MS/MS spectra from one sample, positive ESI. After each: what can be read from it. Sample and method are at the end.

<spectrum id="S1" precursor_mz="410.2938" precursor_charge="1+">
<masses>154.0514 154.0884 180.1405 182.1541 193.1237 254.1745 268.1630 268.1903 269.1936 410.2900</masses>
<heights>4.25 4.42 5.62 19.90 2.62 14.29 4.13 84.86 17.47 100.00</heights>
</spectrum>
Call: Not annotated. It comes off at 246 s.

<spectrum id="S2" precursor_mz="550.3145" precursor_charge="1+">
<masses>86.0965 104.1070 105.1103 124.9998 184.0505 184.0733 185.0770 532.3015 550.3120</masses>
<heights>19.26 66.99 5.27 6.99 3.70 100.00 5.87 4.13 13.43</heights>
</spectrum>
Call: Composition C26H49NO9P+; not identified further. Likely class: Glycerophospholipids. It comes off at 253 s.
Peak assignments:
86.0965 = C5H12N+
104.1070 = C5H14NO+
124.9998 = C2H6O4P+
184.0733 = C5H15NO4P+
532.3015 = C26H47NO8P+ (loss of H2O)
550.3120 = C26H49NO9P+ (precursor)

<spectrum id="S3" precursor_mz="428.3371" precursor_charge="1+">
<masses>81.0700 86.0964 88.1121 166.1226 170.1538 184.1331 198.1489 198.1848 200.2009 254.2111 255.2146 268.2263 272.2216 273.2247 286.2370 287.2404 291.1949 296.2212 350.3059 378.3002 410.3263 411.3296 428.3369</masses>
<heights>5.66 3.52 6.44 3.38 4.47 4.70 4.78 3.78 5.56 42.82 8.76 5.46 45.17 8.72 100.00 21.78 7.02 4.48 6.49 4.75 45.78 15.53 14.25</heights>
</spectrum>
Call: Best ion formula, uncertain: C24H46NO5+. It comes off at 254 s.
Peak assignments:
81.0700 = C6H9+
88.1121 = C5H14N+
170.1538 = C10H20NO+
184.1331 = C10H18NO2+
198.1489 = C11H20NO2+
200.2009 = C12H26NO+
254.2111 = C15H28NO2+
268.2263 = C16H30NO2+
272.2216 = C15H30NO3+
286.2370 = C16H32NO3+
296.2212 = C17H30NO3+
350.3059 = C22H40NO2+ (loss of C2H6O3)
378.3002 = C23H40NO3+ (loss of CH6O2)
410.3263 = C24H44NO4+ (loss of H2O)
428.3369 = C24H46NO5+ (precursor)

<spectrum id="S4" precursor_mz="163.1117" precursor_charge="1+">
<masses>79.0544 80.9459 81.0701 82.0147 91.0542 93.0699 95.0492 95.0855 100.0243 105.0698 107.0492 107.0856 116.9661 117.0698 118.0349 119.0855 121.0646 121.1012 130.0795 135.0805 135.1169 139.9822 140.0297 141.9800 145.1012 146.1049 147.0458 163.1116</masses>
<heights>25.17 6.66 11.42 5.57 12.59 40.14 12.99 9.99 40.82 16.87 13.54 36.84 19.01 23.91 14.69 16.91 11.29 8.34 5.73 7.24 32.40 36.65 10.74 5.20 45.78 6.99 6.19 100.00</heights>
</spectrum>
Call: Composition C11H15O+; not identified further. It comes off at 255 s.
Peak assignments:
79.0544 = C6H7+ (loss of C5H8O)
81.0701 = C6H9+ (loss of C5H6O)
91.0542 = C7H7+ (loss of C4H8O)
93.0699 = C7H9+ (loss of C4H6O)
95.0492 = C6H7O+ (loss of C5H8)
95.0855 = C7H11+ (loss of C4H4O)
105.0698 = C8H9+ (loss of C3H6O)
107.0492 = C7H7O+ (loss of C4H8)
107.0856 = C8H11+ (loss of C3H4O)
117.0698 = C9H9+ (loss of C2H6O)
119.0855 = C9H11+ (loss of C2H4O)
121.0646 = C8H9O+ (loss of C3H6)
121.1012 = C9H13+ (loss of C2H2O)
135.0805 = C9H11O+ (loss of C2H4)
135.1169 = C10H15+ (loss of CO)
145.1012 = C11H13+ (loss of H2O)
163.1116 = C11H15O+ (precursor)

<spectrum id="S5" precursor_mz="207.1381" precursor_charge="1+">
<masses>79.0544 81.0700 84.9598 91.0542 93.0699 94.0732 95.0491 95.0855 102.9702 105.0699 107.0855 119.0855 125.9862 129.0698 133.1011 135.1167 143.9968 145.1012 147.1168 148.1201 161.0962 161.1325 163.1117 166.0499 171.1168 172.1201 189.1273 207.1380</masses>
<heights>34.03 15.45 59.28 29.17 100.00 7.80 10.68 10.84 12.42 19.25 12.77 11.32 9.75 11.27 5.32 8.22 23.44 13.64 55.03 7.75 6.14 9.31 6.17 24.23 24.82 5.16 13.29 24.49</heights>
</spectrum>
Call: Composition C13H19O2+; not identified further. It comes off at 256 s.
Peak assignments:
79.0544 = C6H7+
81.0700 = C6H9+
91.0542 = C7H7+
93.0699 = C7H9+
95.0491 = C6H7O+
95.0855 = C7H11+
105.0699 = C8H9+
107.0855 = C8H11+
119.0855 = C9H11+ (loss of C4H8O2)
129.0698 = C10H9+ (loss of C3H10O2)
133.1011 = C10H13+ (loss of C3H6O2)
135.1167 = C10H15+ (loss of C3H4O2)
145.1012 = C11H13+ (loss of C2H6O2)
147.1168 = C11H15+ (loss of C2H4O2)
161.0962 = C11H13O+ (loss of C2H6O)
161.1325 = C12H17+ (loss of CH2O2)
163.1117 = C11H15O+ (loss of C2H4O)
171.1168 = C13H15+ (loss of 2 H2O)
189.1273 = C13H17O+ (loss of H2O)
207.1380 = C13H19O2+ (precursor)

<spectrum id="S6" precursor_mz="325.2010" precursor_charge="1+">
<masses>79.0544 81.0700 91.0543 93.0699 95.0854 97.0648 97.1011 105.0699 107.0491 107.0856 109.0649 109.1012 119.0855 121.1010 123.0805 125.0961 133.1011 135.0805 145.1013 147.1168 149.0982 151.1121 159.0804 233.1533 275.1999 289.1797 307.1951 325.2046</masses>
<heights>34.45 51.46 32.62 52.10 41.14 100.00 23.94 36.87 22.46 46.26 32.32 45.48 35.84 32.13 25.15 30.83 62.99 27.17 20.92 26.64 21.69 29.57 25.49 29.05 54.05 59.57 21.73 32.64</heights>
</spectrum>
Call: Composition C18H29O5+; not identified further. It comes off at 258 s.
Peak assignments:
79.0544 = C6H7+
81.0700 = C6H9+
91.0543 = C7H7+
93.0699 = C7H9+
95.0854 = C7H11+
97.0648 = C6H9O+
97.1011 = C7H13+
105.0699 = C8H9+
107.0491 = C7H7O+
107.0856 = C8H11+
109.0649 = C7H9O+
109.1012 = C8H13+
119.0855 = C9H11+
121.1010 = C9H13+
123.0805 = C8H11O+
125.0961 = C8H13O+
133.1011 = C10H13+
135.0805 = C9H11O+
145.1013 = C11H13+
147.1168 = C11H15+
151.1121 = C10H15O+
159.0804 = C11H11O+
233.1533 = C15H21O2+ (loss of C3H8O3)
289.1797 = C18H25O3+ (loss of 2 H2O)
325.2046 = C18H29O5+ (precursor)

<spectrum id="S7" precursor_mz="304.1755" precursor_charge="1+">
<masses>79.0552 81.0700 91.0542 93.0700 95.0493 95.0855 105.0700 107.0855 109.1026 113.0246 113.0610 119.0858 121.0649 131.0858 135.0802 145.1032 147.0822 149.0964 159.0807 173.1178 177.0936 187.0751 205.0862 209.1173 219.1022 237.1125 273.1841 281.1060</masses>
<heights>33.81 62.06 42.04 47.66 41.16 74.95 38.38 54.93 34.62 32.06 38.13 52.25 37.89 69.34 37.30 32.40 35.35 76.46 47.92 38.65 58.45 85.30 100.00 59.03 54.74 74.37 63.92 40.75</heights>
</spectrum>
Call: C14H26NO6+; most likely C14H22O6 as [M+NH4]+. No structure assigned. It comes off at 260 s.
Peak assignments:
79.0552 = C6H7+
81.0700 = C6H9+
91.0542 = C7H7+
93.0700 = C7H9+
95.0493 = C6H7O+
95.0855 = C7H11+
105.0700 = C8H9+
107.0855 = C8H11+
119.0858 = C9H11+
121.0649 = C8H9O+
131.0858 = C10H11+
135.0802 = C9H11O+
149.0964 = C10H13O+
159.0807 = C11H11O+
173.1178 = C9H17O3+
187.0751 = C12H11O2+
205.0862 = C12H13O3+ (loss of C2H13NO3)
209.1173 = C12H17O3+ (loss of C2H9NO3)
219.1022 = C13H15O3+ (loss of CH11NO3)
237.1125 = C13H17O4+ (loss of CH9NO2)

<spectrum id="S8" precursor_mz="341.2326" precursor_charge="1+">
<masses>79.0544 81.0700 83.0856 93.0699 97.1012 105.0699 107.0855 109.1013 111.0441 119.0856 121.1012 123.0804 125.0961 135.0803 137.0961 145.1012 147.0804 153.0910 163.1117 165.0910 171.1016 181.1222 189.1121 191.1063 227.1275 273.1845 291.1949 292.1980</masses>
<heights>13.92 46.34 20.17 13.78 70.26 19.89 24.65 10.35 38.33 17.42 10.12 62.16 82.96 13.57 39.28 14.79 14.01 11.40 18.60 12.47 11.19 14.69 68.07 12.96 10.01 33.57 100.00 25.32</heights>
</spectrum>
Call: Composition C19H33O5+; not identified further. It comes off at 264 s.
Peak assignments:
79.0544 = C6H7+
81.0700 = C6H9+
83.0856 = C6H11+
93.0699 = C7H9+
97.1012 = C7H13+
105.0699 = C8H9+
107.0855 = C8H11+
109.1013 = C8H13+
111.0441 = C6H7O2+
119.0856 = C9H11+
121.1012 = C9H13+
123.0804 = C8H11O+
125.0961 = C8H13O+
135.0803 = C9H11O+
137.0961 = C9H13O+
145.1012 = C11H13+
147.0804 = C10H11O+
153.0910 = C9H13O2+
163.1117 = C11H15O+
165.0910 = C10H13O2+
171.1016 = C9H15O3+
181.1222 = C11H17O2+
189.1121 = C9H17O4+
227.1275 = C12H19O4+
273.1845 = C18H25O2+ (loss of CH8O3)
291.1949 = C18H27O3+ (loss of CH6O2)

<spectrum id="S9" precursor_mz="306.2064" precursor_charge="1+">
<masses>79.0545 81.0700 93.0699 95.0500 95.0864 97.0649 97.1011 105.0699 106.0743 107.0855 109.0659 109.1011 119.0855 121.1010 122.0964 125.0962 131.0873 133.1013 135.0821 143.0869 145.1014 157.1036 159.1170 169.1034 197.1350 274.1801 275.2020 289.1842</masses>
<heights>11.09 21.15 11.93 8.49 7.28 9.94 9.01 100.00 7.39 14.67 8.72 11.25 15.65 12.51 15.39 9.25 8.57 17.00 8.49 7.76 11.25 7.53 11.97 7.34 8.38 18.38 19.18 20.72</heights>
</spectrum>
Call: C18H28NO3+; most likely C18H27NO3 as [M+H]+. No structure assigned. It comes off at 275 s.
Peak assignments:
79.0545 = C6H7+
81.0700 = C6H9+
93.0699 = C7H9+
95.0500 = C6H7O+
95.0864 = C7H11+
97.0649 = C6H9O+
97.1011 = C7H13+
105.0699 = C8H9+
107.0855 = C8H11+
109.1011 = C8H13+
119.0855 = C9H11+
121.1010 = C9H13+
122.0964 = C8H12N+
125.0962 = C8H13O+
133.1013 = C10H13+
145.1014 = C11H13+
159.1170 = C12H15+
274.1801 = C17H24NO2+ (loss of CH4O)
Possible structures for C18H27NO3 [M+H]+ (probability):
10-oxo-10-(2-phenylethylamino)decanoic acid, O=C(O)CCCCCCCCC(=O)NCCc1ccccc1 (in silico), p=13%
none of these, p=87%

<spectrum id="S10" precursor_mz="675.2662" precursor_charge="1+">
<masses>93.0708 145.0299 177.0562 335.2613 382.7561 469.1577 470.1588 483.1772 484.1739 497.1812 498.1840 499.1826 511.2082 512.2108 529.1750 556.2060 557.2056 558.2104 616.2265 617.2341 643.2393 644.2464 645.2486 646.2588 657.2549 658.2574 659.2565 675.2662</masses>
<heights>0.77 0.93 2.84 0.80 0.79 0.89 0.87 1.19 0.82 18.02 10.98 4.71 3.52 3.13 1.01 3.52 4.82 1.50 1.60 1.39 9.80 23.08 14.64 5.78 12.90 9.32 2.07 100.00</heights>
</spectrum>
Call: Level 4: C40H31FN8O2 | [M+H]+. It comes off at 278 s.
Peak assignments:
177.0562 = C8H6FN4+
497.1812 = C29H21N8O+
556.2060 = C38H25FN4+•
616.2265 = C38H27FN7O+ (loss of C2H5NO)
643.2393 = C39H28FN8O+ (loss of CH4O)
644.2464 = C39H29FN8O+•
645.2486 = C39H30FN8O+ (loss of CH2O)
646.2588 = C39H31FN8O+•
657.2549 = C40H30FN8O+ (loss of H2O)
658.2574 = C40H31FN8O+•
675.2662 = C40H32FN8O2+ (precursor)

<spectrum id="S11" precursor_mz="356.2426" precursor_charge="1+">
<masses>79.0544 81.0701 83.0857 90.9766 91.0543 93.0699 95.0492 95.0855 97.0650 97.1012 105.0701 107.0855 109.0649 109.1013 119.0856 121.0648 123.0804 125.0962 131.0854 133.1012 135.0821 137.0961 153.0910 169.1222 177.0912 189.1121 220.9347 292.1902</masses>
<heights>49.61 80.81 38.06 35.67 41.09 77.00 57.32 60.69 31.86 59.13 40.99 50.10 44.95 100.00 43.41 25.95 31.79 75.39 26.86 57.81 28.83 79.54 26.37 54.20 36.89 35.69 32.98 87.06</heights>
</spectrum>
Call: Composition C19H34NO5+; not identified further. It comes off at 279 s.
Peak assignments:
79.0544 = C6H7+
81.0701 = C6H9+
83.0857 = C6H11+
91.0543 = C7H7+
93.0699 = C7H9+
95.0492 = C6H7O+
95.0855 = C7H11+
97.0650 = C6H9O+
97.1012 = C7H13+
105.0701 = C8H9+
107.0855 = C8H11+
109.0649 = C7H9O+
109.1013 = C8H13+
119.0856 = C9H11+
121.0648 = C8H9O+
123.0804 = C8H11O+
125.0962 = C8H13O+
131.0854 = C10H11+
133.1012 = C10H13+
137.0961 = C9H13O+
153.0910 = C9H13O2+
169.1222 = C10H17O2+
177.0912 = C11H13O2+
189.1121 = C9H17O4+
292.1902 = C17H26NO3+ (loss of C2H8O2)

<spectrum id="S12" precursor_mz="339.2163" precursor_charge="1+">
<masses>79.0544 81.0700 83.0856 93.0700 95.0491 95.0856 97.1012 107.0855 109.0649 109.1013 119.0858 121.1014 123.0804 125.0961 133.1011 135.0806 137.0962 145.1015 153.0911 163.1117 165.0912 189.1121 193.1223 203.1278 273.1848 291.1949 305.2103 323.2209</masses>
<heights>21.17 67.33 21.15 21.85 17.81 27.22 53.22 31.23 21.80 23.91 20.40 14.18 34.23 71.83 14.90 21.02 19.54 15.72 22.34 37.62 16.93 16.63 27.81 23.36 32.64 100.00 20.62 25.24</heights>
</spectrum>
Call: Composition C19H31O5+; not identified further. It comes off at 280 s.
Peak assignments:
79.0544 = C6H7+
81.0700 = C6H9+
83.0856 = C6H11+
93.0700 = C7H9+
95.0491 = C6H7O+
95.0856 = C7H11+
97.1012 = C7H13+
107.0855 = C8H11+
109.0649 = C7H9O+
109.1013 = C8H13+
119.0858 = C9H11+
121.1014 = C9H13+
123.0804 = C8H11O+
125.0961 = C8H13O+
133.1011 = C10H13+
135.0806 = C9H11O+
137.0962 = C9H13O+
145.1015 = C11H13+
153.0911 = C9H13O2+
163.1117 = C11H15O+
165.0912 = C10H13O2+
189.1121 = C9H17O4+
193.1223 = C12H17O2+
203.1278 = C10H19O4+
273.1848 = C18H25O2+ (loss of CH6O3)
291.1949 = C18H27O3+ (loss of CH4O2)

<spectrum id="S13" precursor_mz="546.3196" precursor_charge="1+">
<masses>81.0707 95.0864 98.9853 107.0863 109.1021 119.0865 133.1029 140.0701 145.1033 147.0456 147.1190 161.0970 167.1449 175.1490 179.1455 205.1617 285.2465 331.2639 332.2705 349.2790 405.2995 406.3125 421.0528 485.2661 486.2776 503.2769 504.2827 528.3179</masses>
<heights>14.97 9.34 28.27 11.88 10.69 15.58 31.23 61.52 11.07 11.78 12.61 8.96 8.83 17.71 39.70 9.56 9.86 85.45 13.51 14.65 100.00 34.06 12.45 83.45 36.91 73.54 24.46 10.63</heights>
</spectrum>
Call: C27H49NO8P+; most likely C27H48NO8P as [M+H]+. No structure assigned. Likely class: Glycerophospholipids. It comes off at 285 s.
Peak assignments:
81.0707 = C6H9+
95.0864 = C7H11+
107.0863 = C8H11+
109.1021 = C8H13+
119.0865 = C9H11+
140.0701 = C7H10NO2+
161.0970 = C11H13O+
175.1490 = C13H19+
331.2639 = C22H35O2+
405.2995 = C25H41O4+
485.2661 = C25H42O7P+ (loss of C2H7NO)
503.2769 = C25H44O8P+ (loss of C2H5N)

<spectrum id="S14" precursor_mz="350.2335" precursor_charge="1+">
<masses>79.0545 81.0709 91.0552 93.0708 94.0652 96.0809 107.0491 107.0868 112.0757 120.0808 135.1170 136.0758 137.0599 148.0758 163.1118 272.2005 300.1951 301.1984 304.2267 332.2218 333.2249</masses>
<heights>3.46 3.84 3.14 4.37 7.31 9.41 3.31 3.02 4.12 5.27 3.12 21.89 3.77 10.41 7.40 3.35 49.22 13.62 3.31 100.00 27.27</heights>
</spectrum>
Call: Composition C20H32NO4+; not identified further. It comes off at 286 s.
Peak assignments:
93.0708 = C7H9+
94.0652 = C6H8N+
96.0809 = C6H10N+
112.0757 = C6H10NO+
120.0808 = C8H10N+
136.0758 = C8H10NO+
148.0758 = C9H10NO+
163.1118 = C11H15O+
300.1951 = C19H26NO2+ (loss of CH6O2)
332.2218 = C20H30NO3+ (loss of H2O)

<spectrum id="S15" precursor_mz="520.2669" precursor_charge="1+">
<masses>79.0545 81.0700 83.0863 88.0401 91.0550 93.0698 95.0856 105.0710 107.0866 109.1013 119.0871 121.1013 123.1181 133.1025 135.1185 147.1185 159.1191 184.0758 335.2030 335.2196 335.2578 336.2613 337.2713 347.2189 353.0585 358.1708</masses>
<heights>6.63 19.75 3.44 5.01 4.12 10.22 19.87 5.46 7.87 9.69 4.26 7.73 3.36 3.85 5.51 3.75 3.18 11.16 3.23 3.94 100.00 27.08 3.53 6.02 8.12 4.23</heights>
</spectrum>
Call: C24H43NO9P+; most likely C24H42NO9P as [M+H]+. No structure assigned. Likely class: Glycerophospholipids. It comes off at 287 s.
Peak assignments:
79.0545 = C6H7+
81.0700 = C6H9+
88.0401 = C3H6NO2+
91.0550 = C7H7+
93.0698 = C7H9+
95.0856 = C7H11+
109.1013 = C8H13+
121.1013 = C9H13+
184.0758 = C12H10NO+
335.2578 = C21H35O3+

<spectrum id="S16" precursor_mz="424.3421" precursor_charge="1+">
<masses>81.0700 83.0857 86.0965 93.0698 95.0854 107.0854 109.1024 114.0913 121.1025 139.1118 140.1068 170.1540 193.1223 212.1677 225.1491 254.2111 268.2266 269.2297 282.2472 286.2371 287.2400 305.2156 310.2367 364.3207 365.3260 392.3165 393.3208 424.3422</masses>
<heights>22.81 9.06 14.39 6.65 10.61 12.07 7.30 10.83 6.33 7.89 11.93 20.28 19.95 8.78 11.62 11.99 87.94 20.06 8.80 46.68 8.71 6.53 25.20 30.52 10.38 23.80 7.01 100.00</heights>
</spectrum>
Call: Composition C25H46NO4+; not identified further. It comes off at 289 s.
Peak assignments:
81.0700 = C6H9+
83.0857 = C6H11+
86.0965 = C5H12N+
93.0698 = C7H9+
95.0854 = C7H11+
107.0854 = C8H11+
114.0913 = C6H12NO+
139.1118 = C9H15O+
140.1068 = C8H14NO+
170.1540 = C10H20NO+
193.1223 = C12H17O2+
225.1491 = C13H21O3+
254.2111 = C15H28NO2+
268.2266 = C16H30NO2+
286.2371 = C16H32NO3+
310.2367 = C18H32NO3+
364.3207 = C23H42NO2+ (loss of C2H4O2)
392.3165 = C24H42NO3+ (loss of CH4O)
424.3422 = C25H46NO4+ (precursor)

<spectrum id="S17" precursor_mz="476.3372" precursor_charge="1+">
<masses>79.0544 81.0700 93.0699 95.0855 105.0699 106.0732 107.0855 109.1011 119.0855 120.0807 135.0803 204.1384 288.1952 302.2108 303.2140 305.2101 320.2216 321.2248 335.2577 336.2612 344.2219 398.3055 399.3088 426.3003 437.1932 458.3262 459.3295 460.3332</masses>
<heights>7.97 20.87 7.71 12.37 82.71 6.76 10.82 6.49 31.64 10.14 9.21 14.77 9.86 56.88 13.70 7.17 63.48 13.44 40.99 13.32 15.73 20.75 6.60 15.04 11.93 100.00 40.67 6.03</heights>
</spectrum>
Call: Composition C28H46NO5+; not identified further. It comes off at 291 s.
Peak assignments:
79.0544 = C6H7+
81.0700 = C6H9+
93.0699 = C7H9+
95.0855 = C7H11+
105.0699 = C8H9+
107.0855 = C8H11+
109.1011 = C8H13+
119.0855 = C9H11+
120.0807 = C8H10N+
135.0803 = C9H11O+
204.1384 = C13H18NO+
288.1952 = C18H26NO2+
302.2108 = C19H28NO2+
305.2101 = C19H29O3+
320.2216 = C19H30NO3+
335.2577 = C21H35O3+
344.2219 = C21H30NO3+
398.3055 = C26H40NO2+ (loss of C2H6O3)
426.3003 = C27H40NO3+ (loss of CH6O2)
458.3262 = C28H44NO4+ (loss of H2O)

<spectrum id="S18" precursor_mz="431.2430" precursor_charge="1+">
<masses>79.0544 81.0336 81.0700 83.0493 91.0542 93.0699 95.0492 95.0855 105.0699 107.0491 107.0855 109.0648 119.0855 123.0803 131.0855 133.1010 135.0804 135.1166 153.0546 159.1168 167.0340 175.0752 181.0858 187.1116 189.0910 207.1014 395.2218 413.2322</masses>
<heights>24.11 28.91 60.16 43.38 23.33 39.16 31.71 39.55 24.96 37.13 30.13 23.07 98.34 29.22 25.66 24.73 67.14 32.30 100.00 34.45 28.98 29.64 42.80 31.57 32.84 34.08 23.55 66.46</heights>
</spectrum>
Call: Composition C25H35O6+; not identified further. It comes off at 297 s.
Peak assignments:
79.0544 = C6H7+
81.0336 = C5H5O+
81.0700 = C6H9+
83.0493 = C5H7O+
91.0542 = C7H7+
93.0699 = C7H9+
95.0492 = C6H7O+
95.0855 = C7H11+
105.0699 = C8H9+
107.0491 = C7H7O+
107.0855 = C8H11+
109.0648 = C7H9O+
119.0855 = C9H11+
123.0803 = C8H11O+
131.0855 = C10H11+
133.1010 = C10H13+
135.0804 = C9H11O+
135.1166 = C10H15+
153.0546 = C8H9O3+
159.1168 = C12H15+
167.0340 = C8H7O4+
175.0752 = C11H11O2+
181.0858 = C10H13O3+
187.1116 = C13H15O+
189.0910 = C12H13O2+
207.1014 = C12H15O3+
395.2218 = C25H31O4+ (loss of 2 H2O)
413.2322 = C25H33O5+ (loss of H2O)

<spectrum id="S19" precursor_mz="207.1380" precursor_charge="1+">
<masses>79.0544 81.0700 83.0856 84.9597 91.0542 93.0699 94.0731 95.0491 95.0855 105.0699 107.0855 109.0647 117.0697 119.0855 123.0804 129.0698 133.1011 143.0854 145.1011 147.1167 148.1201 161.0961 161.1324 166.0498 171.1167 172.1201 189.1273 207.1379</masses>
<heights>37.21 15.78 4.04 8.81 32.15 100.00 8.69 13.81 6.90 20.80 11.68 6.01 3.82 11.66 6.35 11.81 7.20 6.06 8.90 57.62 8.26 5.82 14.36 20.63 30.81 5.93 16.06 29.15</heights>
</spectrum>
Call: Composition C13H19O2+; not identified further. It comes off at 302 s.
Peak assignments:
79.0544 = C6H7+
81.0700 = C6H9+
83.0856 = C6H11+
91.0542 = C7H7+
93.0699 = C7H9+
95.0491 = C6H7O+
95.0855 = C7H11+
105.0699 = C8H9+
107.0855 = C8H11+
109.0647 = C7H9O+ (loss of C6H10O)
119.0855 = C9H11+ (loss of C4H8O2)
123.0804 = C8H11O+ (loss of C5H8O)
129.0698 = C10H9+ (loss of C3H10O2)
133.1011 = C10H13+ (loss of C3H6O2)
143.0854 = C11H11+ (loss of C2H8O2)
145.1011 = C11H13+ (loss of C2H6O2)
147.1167 = C11H15+ (loss of C2H4O2)
161.0961 = C11H13O+ (loss of C2H6O)
161.1324 = C12H17+ (loss of CH2O2)
171.1167 = C13H15+ (loss of 2 H2O)
189.1273 = C13H17O+ (loss of H2O)
207.1379 = C13H19O2+ (precursor)

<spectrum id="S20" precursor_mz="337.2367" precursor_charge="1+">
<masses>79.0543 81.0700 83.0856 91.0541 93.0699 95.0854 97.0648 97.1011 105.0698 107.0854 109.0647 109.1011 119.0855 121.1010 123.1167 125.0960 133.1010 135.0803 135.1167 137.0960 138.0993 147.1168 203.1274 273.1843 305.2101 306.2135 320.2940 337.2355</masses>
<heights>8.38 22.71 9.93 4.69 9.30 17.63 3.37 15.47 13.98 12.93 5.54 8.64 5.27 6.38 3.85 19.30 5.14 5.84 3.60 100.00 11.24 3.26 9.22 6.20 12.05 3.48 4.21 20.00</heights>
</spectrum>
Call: Composition C20H33O4+; not identified further. It comes off at 302 s.
Peak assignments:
79.0543 = C6H7+
81.0700 = C6H9+
83.0856 = C6H11+
91.0541 = C7H7+
93.0699 = C7H9+
95.0854 = C7H11+
97.1011 = C7H13+
105.0698 = C8H9+
107.0854 = C8H11+
109.0647 = C7H9O+
109.1011 = C8H13+
119.0855 = C9H11+
121.1010 = C9H13+
125.0960 = C8H13O+
133.1010 = C10H13+
135.0803 = C9H11O+
137.0960 = C9H13O+
203.1274 = C10H19O4+
273.1843 = C18H25O2+ (loss of C2H8O2)
305.2101 = C19H29O3+ (loss of CH4O)
337.2355 = C20H33O4+ (precursor)

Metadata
Source: Zea mays with Bacillus subtilis
Instrument: Q-Exactive
Preparation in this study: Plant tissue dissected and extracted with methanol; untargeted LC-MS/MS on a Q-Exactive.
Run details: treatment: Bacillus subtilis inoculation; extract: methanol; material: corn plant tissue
Data set: Corn-Bacillus Interaction V
